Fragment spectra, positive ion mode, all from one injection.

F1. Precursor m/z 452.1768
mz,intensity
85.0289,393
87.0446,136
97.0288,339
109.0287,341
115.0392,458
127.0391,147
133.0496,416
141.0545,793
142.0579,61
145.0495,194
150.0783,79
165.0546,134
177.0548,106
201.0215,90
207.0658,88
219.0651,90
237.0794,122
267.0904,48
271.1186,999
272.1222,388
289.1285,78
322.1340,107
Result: C18H30NO12+; most likely C18H26O12 as [M+NH4]+. No structure assigned. It comes off at 0.6 min.

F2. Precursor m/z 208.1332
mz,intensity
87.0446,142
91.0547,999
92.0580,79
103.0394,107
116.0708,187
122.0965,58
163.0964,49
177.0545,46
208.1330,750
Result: Fragments: 116.0708 C5H10NO2+, 91.0547 C7H7+, 87.0446 C4H7O2+. Ion formula C12H18NO2+; adduct and structure open. It comes off at 0.7 min.

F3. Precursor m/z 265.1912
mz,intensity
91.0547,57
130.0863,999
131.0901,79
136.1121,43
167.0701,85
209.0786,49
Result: Ion formula C15H25N2O2+; adduct and structure open. It comes off at 0.7 min.

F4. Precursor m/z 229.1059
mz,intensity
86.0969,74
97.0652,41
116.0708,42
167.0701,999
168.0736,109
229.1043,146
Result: C11H17O5+; most likely C11H16O5 as [M+H]+. No structure assigned. It comes off at 0.8 min.

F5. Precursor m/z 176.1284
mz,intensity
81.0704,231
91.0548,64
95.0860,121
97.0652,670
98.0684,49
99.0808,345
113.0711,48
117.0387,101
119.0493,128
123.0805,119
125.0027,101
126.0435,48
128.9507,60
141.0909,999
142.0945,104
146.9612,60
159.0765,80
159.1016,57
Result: C8H18NO3+; most likely C8H14O3 as [M+NH4]+. No structure assigned. It comes off at 1.2 min.
Structure candidates for C8H14O3 [M+NH4]+, most likely first: 5-ethyl-5-[(1R)-1-hydroxyethyl]oxolan-2-one, CCC1(C(C)O)CCC(=O)O1: 0.05 | 4-ethyl-5-oxohexanoic acid, CCC(CCC(=O)O)C(C)=O: 0.05 | 6-(1-hydroxyethyl)-5-methyloxan-2-one, CC(O)C1OC(=O)CCC1C: 0.04 | none of these: 0.86

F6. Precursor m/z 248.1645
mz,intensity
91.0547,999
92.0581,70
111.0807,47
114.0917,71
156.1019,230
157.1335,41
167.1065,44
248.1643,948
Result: Ion formula C15H22NO2+; adduct and structure open. It comes off at 1.2 min.

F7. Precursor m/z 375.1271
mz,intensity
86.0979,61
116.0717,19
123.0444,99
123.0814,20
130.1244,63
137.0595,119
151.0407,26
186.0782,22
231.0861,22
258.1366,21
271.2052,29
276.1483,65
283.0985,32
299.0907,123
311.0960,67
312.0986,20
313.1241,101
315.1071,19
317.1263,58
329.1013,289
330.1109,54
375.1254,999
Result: No annotation. It comes off at 1.2 min.

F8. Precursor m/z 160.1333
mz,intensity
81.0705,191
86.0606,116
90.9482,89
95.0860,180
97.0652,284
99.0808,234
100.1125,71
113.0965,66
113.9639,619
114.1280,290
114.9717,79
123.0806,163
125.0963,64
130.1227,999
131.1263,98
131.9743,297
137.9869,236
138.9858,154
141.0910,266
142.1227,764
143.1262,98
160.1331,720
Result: Ion formula C8H18NO2+; adduct and structure open. It comes off at 1.3 min.

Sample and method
Listed for the study as a whole: Homo sapiens, environmental samples
Mass spectrometer: Orbitrap (Q-Exactive)
Preparation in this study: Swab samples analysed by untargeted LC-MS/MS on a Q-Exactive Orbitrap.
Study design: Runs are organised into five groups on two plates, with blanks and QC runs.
Material: swab
Repository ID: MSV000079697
